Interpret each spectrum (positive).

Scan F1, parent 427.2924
70.0648:60[C4H8N+] 71.0854:3 72.0804:11[C4H10N+] 86.0961:9[C5H12N+] 101.0598:2 111.0436:3 129.0550:4 169.1335:4 185.1647:13[C10H21N2O+] 211.9238:2 213.1613:2 215.1391:100[C10H19N2O3+]
Which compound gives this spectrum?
C21H39N4O5+; most likely C21H38N4O5 as [M+H]+. No structure assigned. Retention 236 s.
Structure candidates for C21H38N4O5 [M+H]+, most likely first: 0.15 CC(C)CC(NC(=O)C(N)C(C)C)C(=O)N1CCCC1C(=O)NC(C(=O)O)C(C)C | 0.07 CCC(C)C(NC(=O)C(N)C(C)C)C(=O)N1CCCC1C(=O)NC(C(=O)O)C(C)C (in silico) | 0.78 other

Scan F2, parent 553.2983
72.0808:10[C4H10N+] 121.0154:4 133.0609:5[C4H9N2O3+] 213.0880:12[C10H9N6+] 230.1142:100[C9H16N3O4+] 230.1393:5 289.7002:4 345.8391:4 520.5931:5
Identity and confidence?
C25H41N6O8+; most likely C25H40N6O8 as [M+H]+. No structure assigned. Retention 228 s.
Structure candidates for C25H40N6O8 [M+H]+, most likely first: 0.10 CCC(C)C(NC(=O)C1CCC(=O)N1)C(=O)NC(C(=O)N1CCCC1C(=O)NC(CC(N)=O)C(=O)O)C(C)C (in silico) | 0.90 other

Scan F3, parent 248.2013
58.0649:17[C3H8N+] 91.0540:100[C7H7+] 113.0960:3 156.1383:20[C9H18NO+ loss of C7H8] 248.2017:10[precursor]
Which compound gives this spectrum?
C16H26NO+; most likely C16H26NO as [M]+. No structure assigned. Class: Benzene and substituted derivatives. Retention 232 s.
Structure candidates for C16H26NO [M]+, most likely first: 0.23 CC(=O)CCCCC[N+](C)(C)Cc1ccccc1 (in silico) | 0.77 other

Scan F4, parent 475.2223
70.0650:54[C4H8N+] 153.0657:2 171.0764:13[C7H11N2O3+] 183.1492:4 219.0799:9 229.1547:100[C11H21N2O3+]
What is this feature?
Ion formula C20H35N4O7S+; adduct and structure open. Retention 234 s.

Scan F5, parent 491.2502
70.0650:82[C4H8N+] 72.0805:12[C4H10N+] 166.0867:4[C9H12NO2+] 201.1237:12[C9H17N2O3+] 263.1395:100[C14H19N2O3+] 263.1880:4 488.6792:4
What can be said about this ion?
C24H35N4O7+; most likely C24H34N4O7 as [M+H]+. No structure assigned. Retention 234 s.
Structure candidates for C24H34N4O7 [M+H]+, most likely first: 0.21 CC(C)C(N)C(=O)NC(CCC(=O)O)C(=O)N1CCCC1C(=O)NC(Cc1ccccc1)C(=O)O (in silico) | 0.79 other

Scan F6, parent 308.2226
58.0650:24[C3H8N+] 76.0212:5 85.9459:3 91.0540:100[C7H7+] 137.0953:3 188.1803:3 216.1598:14[C11H22NO3+ loss of C7H8] 308.2232:20[precursor]
What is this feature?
Best ion formula, uncertain: C18H30NO3+. Retention 211 s.

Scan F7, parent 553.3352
86.0962:10[C5H12N+] 87.0552:18[C3H7N2O+] 167.0819:7[C8H11N2O2+] 183.1499:19[C10H19N2O+] 184.1080:9[C8H14N3O2+] 193.8597:5 195.0767:7[C9H11N2O3+] 211.1443:19[C11H19N2O2+] 212.1034:41[C9H14N3O3+] 229.1554:100[C11H21N2O3+] 267.1340:7[C13H19N2O4+] 308.1633:6 309.1465:16 325.1875:28[C15H25N4O4+] 326.1708:8[C15H24N3O5+] 343.1991:16 440.2532:11[C25H34N3O4+] 553.3365:19[precursor]
Annotation?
C26H45N6O7+; most likely C26H44N6O7 as [M+H]+. No structure assigned. Retention 237 s.

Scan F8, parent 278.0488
71.0757:2 146.0597:8[C9H8NO+] 148.0203:3 172.0219:3 176.0165:100[C9H6NOS+] 190.0316:12[C10H8NOS+ loss of C3H4O3] 218.0271:24[C11H8NO2S+ loss of C2H4O2] 246.0218:14[C12H8NO3S+ loss of CH4O] 264.9277:3
Best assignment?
Best ion formula, uncertain: C13H12NO4S+. Retention 240 s.

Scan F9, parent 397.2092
70.0654:100[C4H8N+] 169.0618:3 183.0783:3 183.1508:13 229.1566:19[C14H19N3+•] 266.1161:4 351.2059:3
What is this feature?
C18H29N4O6+; most likely C18H28N4O6 as [M+H]+. No structure assigned. Class: Polypeptides. Retention 214 s.
Structure candidates for C18H28N4O6 [M+H]+, most likely first: 0.11 CCC(C)C(NC(=O)C1CCCN1C(=O)CNC(=O)C1CCC(=O)N1)C(=O)O (in silico) | 0.03 CC(C)CC(NC(=O)C1CCCN1C(=O)CNC(=O)C1CCC(=O)N1)C(=O)O (in silico) | 0.86 other

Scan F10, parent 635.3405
86.0962:10[C5H12N+] 87.1198:2 98.0596:3 126.0550:5[C6H8NO2+] 183.1492:4[C10H19N2O+] 195.1125:5[C10H15N2O2+] 211.1442:3 217.1184:41[C9H17N2O4+] 294.1802:3 296.1602:12[C14H22N3O4+] 314.1295:4 314.1710:100[C14H24N3O5+] 391.2316:4[C19H35O8+] 419.2299:5 427.2562:5
Identity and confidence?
C30H47N6O9+; most likely C30H46N6O9 as [M+H]+. No structure assigned. Class: Polypeptides. Retention 231 s.
Structure candidates for C30H46N6O9 [M+H]+, most likely first: 0.13 CC(C)CC(NC(=O)C1CCCN1C(=O)C1CCC(=O)N1)C(=O)N1CCCC1C(=O)N1CCCC1C(=O)NC(C(=O)O)C(C)O (in silico) | 0.03 CCC(C)C(NC(=O)C1CCCN1C(=O)C1CCC(=O)N1)C(=O)N1CCCC1C(=O)N1CCCC1C(=O)NC(C(=O)O)C(C)O (in silico) | 0.84 other

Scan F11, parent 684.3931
86.0963:20[C5H12N+] 133.0604:4[C4H9N2O3+] 185.1649:6[C10H21N2O+] 213.0871:8[C9H13N2O4+] 215.1390:21[C10H19N2O3+] 230.1137:100 243.1341:59 329.1813:5 342.2019:3 356.2179:30 427.2917:7[C21H39N4O5+] 455.2866:10[C22H39N4O6+]
Which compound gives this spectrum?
C31H54N7O10+; most likely C31H53N7O10 as [M+H]+. No structure assigned. Class: Carboxylic acids and derivatives. Retention 239 s.

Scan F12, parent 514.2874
70.0650:35[C4H8N+] 72.0806:14[C4H10N+] 159.0763:6[C6H11N2O3+] 187.0713:4[C7H11N2O4+] 229.1547:100[C11H21N2O3+] 241.1188:2
Annotation?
Ion formula C23H40N5O8+; adduct and structure open. Retention 234 s.

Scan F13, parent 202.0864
115.0541:5[C9H7+ loss of C3H5NO2] 117.0570:4 132.0803:3[C9H10N+ loss of C3H2O2] 142.0650:9[C10H8N+ loss of C2H4O2] 143.0728:16[C10H9N+•] 144.0443:6[C9H6NO+ loss of C3H6O] 145.0521:12 160.0756:100[C10H10NO+ loss of C2H2O] 170.0600:8[C11H8NO+ loss of CH4O] 202.0864:3[precursor]
Which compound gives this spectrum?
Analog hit: Indolelactic acid | O=C(O)C(O)Cc1c[nH]c2ccccc12 | [M+H-H2O]+ | delta +14.0157 | +CH2. That gives C12H12NO2+. The scaffold is a hypothesis. Retention 218 s.

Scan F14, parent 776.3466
104.0827:3 136.0756:27[C8H10NO+] 197.1291:14[C10H17N2O2+] 203.1029:100 223.9211:4 225.1240:14[C11H17N2O3+] 312.1563:6[C15H18N7O+] 314.8017:6 340.1514:66[C16H18N7O2+] 366.1659:9 383.1957:19[C22H27N2O4+] 411.1894:76 546.2614:7[C19H40N5O13+] 574.2556:7 653.9246:5
Annotation?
C35H50N7O13+; most likely C35H49N7O13 as [M+H]+. No structure assigned. Class: Polypeptides. Retention 239 s.
Structure candidates for C35H49N7O13 [M+H]+, most likely first: 0.10 CC(C)CC(NC(=O)C1CCC(=O)N1)C(=O)NC(CC(=O)O)C(=O)NC(C)C(=O)NC(Cc1ccc(O)cc1)C(=O)N1CCCC1C(=O)NC(CO)C(=O)O (in silico) | 0.90 other

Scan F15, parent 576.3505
86.0963:8[C5H12N+] 110.0712:58[C5H8N3+] 116.0706:29[C5H10NO2+] 137.1008:5 173.1885:6 178.1345:12[C10H16N3+] 183.1494:68[C10H19N2O+] 211.1446:70[C11H19N2O2+] 223.1559:67[C11H19N4O+] 229.1555:7 251.1512:100[C14H21NO3+•] 251.1794:7[C19H23+] 326.2089:47[C17H24N7+] 338.9159:8 394.1220:7 461.2894:10 576.3541:10[precursor]
Best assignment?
C28H46N7O6+; most likely C28H45N7O6 as [M+H]+. No structure assigned. Class: Polypeptides. Retention 239 s.
Structure candidates for C28H45N7O6 [M+H]+, most likely first: 0.30 CC(C)CC(NC(=O)C1CCCN1C(=O)C(CC(C)C)NC(=O)C(N)Cc1cnc[nH]1)C(=O)N1CCCC1C(=O)O | 0.04 CC(C)CC(N)C(=O)NC(Cc1cnc[nH]1)C(=O)N1CCCC1C(=O)NC(CC(C)C)C(=O)N1CCCC1C(=O)O (in silico) | 0.66 other

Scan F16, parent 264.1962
58.0652:23[C3H8N+] 91.0542:100[C7H7+] 172.1333:22[C9H18NO2+ loss of C7H8] 264.1958:12[precursor]
Which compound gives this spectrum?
C16H26NO2+; most likely C16H26NO2 as [M]+. No structure assigned. Class: Benzene and substituted derivatives. Retention 234 s.
Structure candidates for C16H26NO2 [M]+, most likely first: 0.18 C[N+](C)(CCCCCCC(=O)O)Cc1ccccc1 (in silico) | 0.82 other

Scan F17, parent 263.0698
56.0494:5[C3H6N+] 58.9949:18[C2H3S+] 65.9078:4 70.0650:10[C4H8N+] 100.0214:100[C4H6NS+] 102.0548:36[C4H8NO2+] 116.0164:26[C4H6NOS+] 128.0166:7[C5H6NOS+] 132.0478:15[C5H10NOS+] 144.0112:8[C5H6NO2S+] 157.0430:7[C6H9N2OS+] 160.0428:25[C6H10NO2S+] 160.0583:7 162.0214:10[C5H8NO3S+] 162.1163:5 203.0489:32[C7H11N2O3S+ loss of C2H4O2] 223.9898:4
Which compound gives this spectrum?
C9H15N2O5S+; most likely C9H14N2O5S as [M+H]+. No structure assigned. Class: Carboxylic acids and derivatives. Retention 210 s.

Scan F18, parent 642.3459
86.0961:4[C5H12N+] 115.0865:25[C5H11N2O+] 118.0864:9[C5H12NO2+] 129.0659:4 143.1181:3 151.0091:4 198.1243:19[C9H16N3O2+] 211.9952:3 226.1192:100[C10H16N3O3+] 229.1181:6[C10H17N2O4+] 338.1354:6 355.1621:40[C17H25NO7+•] 357.1785:14 455.2156:13[C22H33NO9+•] 472.2415:93[C22H36N2O9+•] 525.2692:4
Identity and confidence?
C28H48N7O10+; most likely C28H47N7O10 as [M+H]+. No structure assigned. Retention 211 s.
Structure candidates for C28H47N7O10 [M+H]+, most likely first: 0.10 CCC(C)C(NC(=O)CN)C(=O)N1CCCC1C(=O)NC(CCC(N)=O)C(=O)NC(CCC(=O)O)C(=O)NC(C(=O)O)C(C)C (in silico) | 0.90 other

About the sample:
Organism or sample type: Escherichia coli
Mass spectrometer: Orbitrap ID-X
Preparation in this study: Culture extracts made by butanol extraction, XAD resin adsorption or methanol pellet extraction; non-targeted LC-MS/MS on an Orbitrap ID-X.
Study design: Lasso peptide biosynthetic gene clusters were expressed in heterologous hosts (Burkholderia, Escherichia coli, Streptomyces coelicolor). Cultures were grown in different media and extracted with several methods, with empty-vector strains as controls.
Extract: methanol pellet extraction
Method: Orbitrap ID-X LC-MS/MS
Project: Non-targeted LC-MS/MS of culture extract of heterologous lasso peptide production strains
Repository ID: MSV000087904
